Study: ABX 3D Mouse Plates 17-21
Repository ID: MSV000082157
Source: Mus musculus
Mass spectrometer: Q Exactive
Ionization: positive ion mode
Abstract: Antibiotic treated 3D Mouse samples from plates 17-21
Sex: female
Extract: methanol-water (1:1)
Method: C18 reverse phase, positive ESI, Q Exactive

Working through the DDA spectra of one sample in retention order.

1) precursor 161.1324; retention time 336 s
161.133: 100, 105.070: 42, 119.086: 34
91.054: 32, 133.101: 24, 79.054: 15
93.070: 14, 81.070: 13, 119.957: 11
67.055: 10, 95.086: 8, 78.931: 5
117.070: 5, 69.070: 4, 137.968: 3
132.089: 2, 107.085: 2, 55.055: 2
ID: Composition C12H17+; not identified further. (p = 0.99).
Assigned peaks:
  161.133: C12H17+ (precursor)
  133.101: C10H13+
  119.086: C9H11+
  117.070: C9H9+
  107.085: C8H11+
  105.070: C8H9+
  95.086: C7H11+
  93.070: C7H9+
  91.054: C7H7+
  81.070: C6H9+
  79.054: C6H7+
  69.070: C5H9+
  67.055: C5H7+
  55.055: C4H7+

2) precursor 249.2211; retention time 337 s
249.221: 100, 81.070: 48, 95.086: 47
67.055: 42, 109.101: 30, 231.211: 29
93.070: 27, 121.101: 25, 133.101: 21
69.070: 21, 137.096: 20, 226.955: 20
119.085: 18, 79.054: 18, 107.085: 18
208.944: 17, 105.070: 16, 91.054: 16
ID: Composition C17H29O+; not identified further. (p = 1.00).
Assigned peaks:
  249.221: C17H29O+ (precursor)
  231.211: C17H27+
  137.096: C9H13O+
  133.101: C10H13+
  121.101: C9H13+
  119.085: C9H11+
  109.101: C8H13+
  107.085: C8H11+
  105.070: C8H9+
  95.086: C7H11+
  93.070: C7H9+
  91.054: C7H7+
  81.070: C6H9+
  79.054: C6H7+
  69.070: C5H9+
  67.055: C5H7+

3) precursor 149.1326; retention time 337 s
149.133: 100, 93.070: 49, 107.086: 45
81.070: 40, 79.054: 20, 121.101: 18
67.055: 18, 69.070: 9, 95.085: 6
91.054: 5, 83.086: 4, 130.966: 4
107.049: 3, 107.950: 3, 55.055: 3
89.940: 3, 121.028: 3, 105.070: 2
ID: Composition C11H17+; not identified further. (p = 1.00).
Assigned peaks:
  149.133: C11H17+ (precursor)
  121.101: C9H13+
  107.086: C8H11+
  105.070: C8H9+
  95.085: C7H11+
  93.070: C7H9+
  91.054: C7H7+
  83.086: C6H11+
  81.070: C6H9+
  79.054: C6H7+
  69.070: C5H9+
  67.055: C5H7+
  55.055: C4H7+

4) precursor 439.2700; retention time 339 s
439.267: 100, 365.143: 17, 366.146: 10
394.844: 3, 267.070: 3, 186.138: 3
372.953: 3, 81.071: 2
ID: Unknown.

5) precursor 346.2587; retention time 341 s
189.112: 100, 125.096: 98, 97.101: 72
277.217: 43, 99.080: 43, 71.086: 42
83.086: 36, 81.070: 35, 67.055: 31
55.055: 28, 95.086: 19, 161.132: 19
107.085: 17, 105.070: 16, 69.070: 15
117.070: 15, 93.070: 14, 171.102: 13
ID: Composition C18H36NO5+; not identified further. (p = 0.91).
Assigned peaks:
  189.112: C9H17O4+
  171.102: C9H15O3+
  161.132: C12H17+
  125.096: C8H13O+
  117.070: C9H9+
  107.085: C8H11+
  105.070: C8H9+
  99.080: C6H11O+
  97.101: C7H13+
  95.086: C7H11+
  93.070: C7H9+
  83.086: C6H11+
  81.070: C6H9+
  71.086: C5H11+
  69.070: C5H9+
  67.055: C5H7+
  55.055: C4H7+

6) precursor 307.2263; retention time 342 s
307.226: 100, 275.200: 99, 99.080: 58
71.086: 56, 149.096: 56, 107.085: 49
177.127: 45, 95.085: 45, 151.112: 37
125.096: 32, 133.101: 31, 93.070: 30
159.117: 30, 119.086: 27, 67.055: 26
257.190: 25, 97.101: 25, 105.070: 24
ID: Composition C19H31O3+; not identified further. (p = 1.00).
Assigned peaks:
  307.226: C19H31O3+ (precursor)
  275.200: C18H27O2+
  257.190: C18H25O+
  177.127: C12H17O+
  159.117: C12H15+
  151.112: C10H15O+
  149.096: C10H13O+
  133.101: C10H13+
  125.096: C8H13O+
  119.086: C9H11+
  107.085: C8H11+
  105.070: C8H9+
  99.080: C6H11O+
  97.101: C7H13+
  95.085: C7H11+
  93.070: C7H9+
  71.086: C5H11+
  67.055: C5H7+

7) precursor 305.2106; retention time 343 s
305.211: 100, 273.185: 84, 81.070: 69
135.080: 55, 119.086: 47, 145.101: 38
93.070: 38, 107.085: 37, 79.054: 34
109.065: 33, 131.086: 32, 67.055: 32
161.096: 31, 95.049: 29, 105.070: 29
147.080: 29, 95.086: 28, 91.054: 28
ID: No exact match. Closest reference: FA 18:3;O2 ([M+H-H2O]+ 293.2111), shifted by +12.0000 (+C). Ion formula C19H29O3+. The link is tentative.
Assigned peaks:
  305.211: C19H29O3+ (precursor)
  161.096: C11H13O+
  147.080: C10H11O+
  145.101: C11H13+
  135.080: C9H11O+
  131.086: C10H11+
  119.086: C9H11+
  109.065: C7H9O+
  107.085: C8H11+
  105.070: C8H9+
  95.086: C7H11+
  95.049: C6H7O+
  93.070: C7H9+
  91.054: C7H7+
  81.070: C6H9+
  79.054: C6H7+
  67.055: C5H7+

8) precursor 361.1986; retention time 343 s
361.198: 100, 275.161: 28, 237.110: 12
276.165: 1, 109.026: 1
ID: Likely formula C19H30O5 ([M+Na]+, ion C19H30NaO5+). (p = 0.96).
Assigned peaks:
  361.198: C19H30NaO5+ (precursor)
  275.161: C15H24NaO3+
  237.110: C11H18NaO4+

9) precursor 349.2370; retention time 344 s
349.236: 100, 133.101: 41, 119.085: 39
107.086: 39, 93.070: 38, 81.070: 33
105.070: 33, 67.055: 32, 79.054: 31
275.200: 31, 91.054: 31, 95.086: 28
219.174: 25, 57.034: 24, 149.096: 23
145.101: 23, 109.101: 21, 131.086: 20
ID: Composition C21H33O4+; not identified further. (p = 1.00).
Assigned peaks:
  349.236: C21H33O4+ (precursor)
  275.200: C18H27O2+
  219.174: C15H23O+
  149.096: C10H13O+
  145.101: C11H13+
  133.101: C10H13+
  131.086: C10H11+
  119.085: C9H11+
  109.101: C8H13+
  107.086: C8H11+
  105.070: C8H9+
  95.086: C7H11+
  93.070: C7H9+
  91.054: C7H7+
  81.070: C6H9+
  79.054: C6H7+
  67.055: C5H7+
  57.034: C3H5O+
Possible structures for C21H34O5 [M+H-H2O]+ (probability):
  CCC=CCC1C(=O)C=CC1CCCCCCCC(=O)OCC(O)CO 0.22
  not listed 0.78

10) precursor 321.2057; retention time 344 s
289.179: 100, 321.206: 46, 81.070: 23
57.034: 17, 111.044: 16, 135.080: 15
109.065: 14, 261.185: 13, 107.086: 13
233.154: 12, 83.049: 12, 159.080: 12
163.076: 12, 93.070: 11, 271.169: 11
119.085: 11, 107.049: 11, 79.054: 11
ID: Composition C19H29O4+; not identified further. (p = 1.00).
Assigned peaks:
  321.206: C19H29O4+ (precursor)
  289.179: C18H25O3+
  271.169: C18H23O2+
  261.185: C17H25O2+
  233.154: C15H21O2+
  163.076: C10H11O2+
  159.080: C11H11O+
  135.080: C9H11O+
  119.085: C9H11+
  111.044: C6H7O2+
  109.065: C7H9O+
  107.086: C8H11+
  107.049: C7H7O+
  93.070: C7H9+
  83.049: C5H7O+
  81.070: C6H9+
  79.054: C6H7+
  57.034: C3H5O+
Possible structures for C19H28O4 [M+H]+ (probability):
  CCC(=O)C=CC1=C(CCCCCCCC(=O)OC)C(=O)CC1 0.11
  CCC1=C(C=CC(=O)CCCCCCCC(=O)OC)CCC1=O 0.08
  not listed 0.81

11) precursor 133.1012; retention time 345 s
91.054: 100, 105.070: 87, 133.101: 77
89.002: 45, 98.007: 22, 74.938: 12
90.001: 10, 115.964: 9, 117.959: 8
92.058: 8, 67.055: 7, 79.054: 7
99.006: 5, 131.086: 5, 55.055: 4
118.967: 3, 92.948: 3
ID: Composition C10H13+; not identified further. (p = 1.00).
Assigned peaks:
  133.101: C10H13+ (precursor)
  105.070: C8H9+
  91.054: C7H7+
  79.054: C6H7+
  67.055: C5H7+

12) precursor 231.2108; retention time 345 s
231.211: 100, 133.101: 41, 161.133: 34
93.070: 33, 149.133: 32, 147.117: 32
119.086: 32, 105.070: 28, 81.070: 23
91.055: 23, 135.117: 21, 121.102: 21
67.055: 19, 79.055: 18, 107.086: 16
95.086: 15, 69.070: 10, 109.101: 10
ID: Composition C17H27+; not identified further. (p = 1.00).
Assigned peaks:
  231.211: C17H27+ (precursor)
  161.133: C12H17+
  149.133: C11H17+
  147.117: C11H15+
  135.117: C10H15+
  133.101: C10H13+
  121.102: C9H13+
  119.086: C9H11+
  109.101: C8H13+
  107.086: C8H11+
  105.070: C8H9+
  95.086: C7H11+
  93.070: C7H9+
  91.055: C7H7+
  81.070: C6H9+
  79.055: C6H7+
  69.070: C5H9+
  67.055: C5H7+

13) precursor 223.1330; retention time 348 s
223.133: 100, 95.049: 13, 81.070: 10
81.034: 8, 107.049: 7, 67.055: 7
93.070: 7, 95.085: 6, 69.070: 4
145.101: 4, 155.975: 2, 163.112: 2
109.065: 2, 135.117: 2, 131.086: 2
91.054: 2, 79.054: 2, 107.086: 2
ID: Composition C13H19O3+; not identified further. (p = 1.00).
Assigned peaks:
  223.133: C13H19O3+ (precursor)
  163.112: C11H15O+
  145.101: C11H13+
  135.117: C10H15+
  131.086: C10H11+
  109.065: C7H9O+
  107.086: C8H11+
  107.049: C7H7O+
  95.085: C7H11+
  95.049: C6H7O+
  93.070: C7H9+
  91.054: C7H7+
  81.070: C6H9+
  81.034: C5H5O+
  79.054: C6H7+
  69.070: C5H9+
  67.055: C5H7+

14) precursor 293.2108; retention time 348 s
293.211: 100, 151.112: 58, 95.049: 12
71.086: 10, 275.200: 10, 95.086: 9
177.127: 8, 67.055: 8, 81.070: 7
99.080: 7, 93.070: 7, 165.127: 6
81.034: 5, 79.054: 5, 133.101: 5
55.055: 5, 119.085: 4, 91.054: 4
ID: Composition C18H29O3+; not identified further. (p = 1.00).
Assigned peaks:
  293.211: C18H29O3+ (precursor)
  275.200: C18H27O2+
  177.127: C12H17O+
  165.127: C11H17O+
  151.112: C10H15O+
  133.101: C10H13+
  119.085: C9H11+
  99.080: C6H11O+
  95.086: C7H11+
  95.049: C6H7O+
  93.070: C7H9+
  91.054: C7H7+
  81.070: C6H9+
  81.034: C5H5O+
  79.054: C6H7+
  71.086: C5H11+
  67.055: C5H7+
  55.055: C4H7+

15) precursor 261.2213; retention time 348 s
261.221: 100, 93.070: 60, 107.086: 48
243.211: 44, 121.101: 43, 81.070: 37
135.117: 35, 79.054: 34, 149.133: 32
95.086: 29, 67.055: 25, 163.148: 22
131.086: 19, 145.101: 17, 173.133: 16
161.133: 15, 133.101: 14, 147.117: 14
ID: Composition C18H29O+; not identified further. (p = 1.00).
Assigned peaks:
  261.221: C18H29O+ (precursor)
  243.211: C18H27+
  173.133: C13H17+
  163.148: C12H19+
  161.133: C12H17+
  149.133: C11H17+
  147.117: C11H15+
  145.101: C11H13+
  135.117: C10H15+
  133.101: C10H13+
  131.086: C10H11+
  121.101: C9H13+
  107.086: C8H11+
  95.086: C7H11+
  93.070: C7H9+
  81.070: C6H9+
  79.054: C6H7+
  67.055: C5H7+

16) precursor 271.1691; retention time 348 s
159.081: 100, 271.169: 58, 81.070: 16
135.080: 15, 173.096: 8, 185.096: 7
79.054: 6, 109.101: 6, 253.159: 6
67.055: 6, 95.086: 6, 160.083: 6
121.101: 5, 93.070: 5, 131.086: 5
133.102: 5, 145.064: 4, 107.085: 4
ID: Composition C18H23O2+; not identified further. (p = 0.99).
Assigned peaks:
  271.169: C18H23O2+ (precursor)
  253.159: C18H21O+
  185.096: C13H13O+
  173.096: C12H13O+
  159.081: C11H11O+
  145.064: C10H9O+
  135.080: C9H11O+
  133.102: C10H13+
  131.086: C10H11+
  121.101: C9H13+
  109.101: C8H13+
  107.085: C8H11+
  95.086: C7H11+
  93.070: C7H9+
  81.070: C6H9+
  79.054: C6H7+
  67.055: C5H7+

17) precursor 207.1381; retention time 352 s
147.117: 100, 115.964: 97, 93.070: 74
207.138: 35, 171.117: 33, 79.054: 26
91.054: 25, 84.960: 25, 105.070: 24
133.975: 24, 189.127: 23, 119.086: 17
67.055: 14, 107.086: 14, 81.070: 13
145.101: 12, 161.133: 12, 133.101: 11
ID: Composition C13H19O2+; not identified further. (p = 1.00).
Assigned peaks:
  207.138: C13H19O2+ (precursor)
  189.127: C13H17O+
  171.117: C13H15+
  161.133: C12H17+
  147.117: C11H15+
  145.101: C11H13+
  133.101: C10H13+
  119.086: C9H11+
  107.086: C8H11+
  105.070: C8H9+
  93.070: C7H9+
  91.054: C7H7+
  81.070: C6H9+
  79.054: C6H7+
  67.055: C5H7+

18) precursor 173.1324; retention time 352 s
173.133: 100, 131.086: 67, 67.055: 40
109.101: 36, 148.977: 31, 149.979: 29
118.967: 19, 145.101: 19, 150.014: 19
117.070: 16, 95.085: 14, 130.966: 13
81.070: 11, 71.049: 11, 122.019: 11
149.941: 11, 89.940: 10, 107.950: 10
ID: Composition C13H17+; not identified further. (p = 0.98).
Assigned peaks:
  173.133: C13H17+ (precursor)
  145.101: C11H13+
  131.086: C10H11+
  117.070: C9H9+
  109.101: C8H13+
  95.085: C7H11+
  81.070: C6H9+
  67.055: C5H7+
Possible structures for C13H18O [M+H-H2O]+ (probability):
  1,4,4-trimethyl-2,3-dihydronaphthalen-1-ol, CC1(C)CCC(C)(O)c2ccccc21 0.08
  2-(5,6,7,8-tetrahydronaphthalen-2-yl)propan-2-ol, CC(C)(O)c1ccc2c(c1)CCCC2 0.05
  4-(4-propan-2-ylphenyl)but-3-en-2-ol, CC(O)C=Cc1ccc(C(C)C)cc1 0.05
  2,2,3,3-tetramethyl-1H-inden-1-ol, CC1(C)c2ccccc2C(O)C1(C)C 0.04
  not listed 0.78

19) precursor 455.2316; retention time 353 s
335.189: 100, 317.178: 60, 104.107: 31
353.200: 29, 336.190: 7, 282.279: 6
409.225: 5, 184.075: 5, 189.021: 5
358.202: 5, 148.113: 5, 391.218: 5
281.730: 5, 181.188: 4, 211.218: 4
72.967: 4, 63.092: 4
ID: Not annotated.

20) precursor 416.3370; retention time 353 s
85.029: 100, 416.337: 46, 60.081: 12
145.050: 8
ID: Level 3: CAR 16:0;O | C23H45NO5 | [M+H]+.
Assigned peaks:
  416.337: C23H46NO5+ (precursor)
  145.050: C6H9O4+
  85.029: C4H5O2+
  60.081: C3H10N+

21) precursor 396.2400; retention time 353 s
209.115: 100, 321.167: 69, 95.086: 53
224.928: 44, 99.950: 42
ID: No annotation.

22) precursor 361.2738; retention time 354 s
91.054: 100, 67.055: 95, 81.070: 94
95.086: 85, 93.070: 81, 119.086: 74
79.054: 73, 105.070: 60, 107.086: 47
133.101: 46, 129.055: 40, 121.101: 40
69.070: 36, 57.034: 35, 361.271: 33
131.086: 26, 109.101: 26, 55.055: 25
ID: Composition C23H37O3+; not identified further. (p = 1.00).
Assigned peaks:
  361.271: C23H37O3+ (precursor)
  133.101: C10H13+
  131.086: C10H11+
  129.055: C6H9O3+
  121.101: C9H13+
  119.086: C9H11+
  109.101: C8H13+
  107.086: C8H11+
  105.070: C8H9+
  95.086: C7H11+
  93.070: C7H9+
  91.054: C7H7+
  81.070: C6H9+
  79.054: C6H7+
  69.070: C5H9+
  67.055: C5H7+
  57.034: C3H5O+
  55.055: C4H7+

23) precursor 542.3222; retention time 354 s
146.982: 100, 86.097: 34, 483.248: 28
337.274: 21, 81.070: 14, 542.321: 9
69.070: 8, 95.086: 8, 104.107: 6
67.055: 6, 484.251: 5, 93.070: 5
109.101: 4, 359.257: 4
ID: Likely formula C26H50NO7P ([M+Na]+, ion C26H50NNaO7P+). Likely class: Glycerophospholipids. (p = 0.97).
Assigned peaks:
  542.321: C26H50NNaO7P+ (precursor)
  483.248: C23H41NaO7P+
  337.274: C21H37O3+
  146.982: C2H5NaO4P+
  109.101: C8H13+
  104.107: C5H14NO+
  95.086: C7H11+
  93.070: C7H9+
  86.097: C5H12N+
  81.070: C6H9+
  69.070: C5H9+
  67.055: C5H7+

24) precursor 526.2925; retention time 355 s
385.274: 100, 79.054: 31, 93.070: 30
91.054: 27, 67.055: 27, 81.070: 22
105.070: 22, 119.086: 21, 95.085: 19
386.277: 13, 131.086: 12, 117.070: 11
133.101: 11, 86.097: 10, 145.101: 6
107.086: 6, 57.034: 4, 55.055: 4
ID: Lipid: LPE 22:6 (C27H44NO7P, [M+H]+).
Assigned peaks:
  385.274: C25H37O3+
  145.101: C11H13+
  133.101: C10H13+
  131.086: C10H11+
  119.086: C9H11+
  117.070: C9H9+
  107.086: C8H11+
  105.070: C8H9+
  95.085: C7H11+
  93.070: C7H9+
  91.054: C7H7+
  81.070: C6H9+
  79.054: C6H7+
  67.055: C5H7+
  57.034: C3H5O+

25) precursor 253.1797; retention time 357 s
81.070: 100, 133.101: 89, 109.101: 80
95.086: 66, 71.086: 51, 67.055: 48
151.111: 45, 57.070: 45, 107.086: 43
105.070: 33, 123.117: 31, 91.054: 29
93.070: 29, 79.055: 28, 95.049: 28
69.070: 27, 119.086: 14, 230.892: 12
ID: Composition C15H25O3+; not identified further. (p = 1.00).
Assigned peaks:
  151.111: C10H15O+
  133.101: C10H13+
  123.117: C9H15+
  119.086: C9H11+
  109.101: C8H13+
  107.086: C8H11+
  105.070: C8H9+
  95.086: C7H11+
  95.049: C6H7O+
  93.070: C7H9+
  91.054: C7H7+
  81.070: C6H9+
  79.055: C6H7+
  71.086: C5H11+
  69.070: C5H9+
  67.055: C5H7+
  57.070: C4H9+

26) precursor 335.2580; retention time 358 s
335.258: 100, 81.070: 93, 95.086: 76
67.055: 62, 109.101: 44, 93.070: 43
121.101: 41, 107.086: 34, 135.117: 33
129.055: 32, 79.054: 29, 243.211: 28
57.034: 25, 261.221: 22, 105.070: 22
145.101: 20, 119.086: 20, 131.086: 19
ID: Composition C21H35O3+; not identified further. (p = 1.00).
Assigned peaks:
  335.258: C21H35O3+ (precursor)
  261.221: C18H29O+
  243.211: C18H27+
  145.101: C11H13+
  135.117: C10H15+
  131.086: C10H11+
  129.055: C6H9O3+
  121.101: C9H13+
  119.086: C9H11+
  109.101: C8H13+
  107.086: C8H11+
  105.070: C8H9+
  95.086: C7H11+
  93.070: C7H9+
  81.070: C6H9+
  79.054: C6H7+
  67.055: C5H7+
  57.034: C3H5O+

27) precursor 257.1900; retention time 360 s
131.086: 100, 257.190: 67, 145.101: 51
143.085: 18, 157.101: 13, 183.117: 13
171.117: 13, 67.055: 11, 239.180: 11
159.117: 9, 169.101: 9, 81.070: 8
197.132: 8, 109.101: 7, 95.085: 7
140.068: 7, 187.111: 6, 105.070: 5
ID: Composition C18H25O+; not identified further. (p = 1.00).
Assigned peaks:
  257.190: C18H25O+ (precursor)
  239.180: C18H23+
  197.132: C15H17+
  187.111: C13H15O+
  183.117: C14H15+
  171.117: C13H15+
  169.101: C13H13+
  159.117: C12H15+
  157.101: C12H13+
  145.101: C11H13+
  143.085: C11H11+
  131.086: C10H11+
  109.101: C8H13+
  105.070: C8H9+
  95.085: C7H11+
  81.070: C6H9+
  67.055: C5H7+

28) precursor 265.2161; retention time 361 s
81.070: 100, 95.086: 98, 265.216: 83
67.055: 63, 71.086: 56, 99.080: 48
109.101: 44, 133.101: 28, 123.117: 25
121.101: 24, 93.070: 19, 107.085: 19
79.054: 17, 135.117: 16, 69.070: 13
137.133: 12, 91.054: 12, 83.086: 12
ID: Composition C17H29O2+; not identified further. (p = 1.00).
Assigned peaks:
  265.216: C17H29O2+ (precursor)
  137.133: C10H17+
  135.117: C10H15+
  133.101: C10H13+
  123.117: C9H15+
  121.101: C9H13+
  109.101: C8H13+
  107.085: C8H11+
  99.080: C6H11O+
  95.086: C7H11+
  93.070: C7H9+
  91.054: C7H7+
  83.086: C6H11+
  81.070: C6H9+
  79.054: C6H7+
  71.086: C5H11+
  69.070: C5H9+
  67.055: C5H7+

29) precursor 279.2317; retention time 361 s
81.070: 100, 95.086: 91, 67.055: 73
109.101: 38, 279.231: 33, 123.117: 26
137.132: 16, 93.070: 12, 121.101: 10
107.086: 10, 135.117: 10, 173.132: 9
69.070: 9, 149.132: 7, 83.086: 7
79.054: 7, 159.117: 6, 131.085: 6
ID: Composition C18H31O2+; not identified further. Likely class: Fatty Acyls. (p = 1.00).
Assigned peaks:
  279.231: C18H31O2+ (precursor)
  149.132: C11H17+
  137.132: C10H17+
  135.117: C10H15+
  131.085: C10H11+
  123.117: C9H15+
  121.101: C9H13+
  109.101: C8H13+
  107.086: C8H11+
  95.086: C7H11+
  93.070: C7H9+
  83.086: C6H11+
  81.070: C6H9+
  79.054: C6H7+
  69.070: C5H9+
  67.055: C5H7+
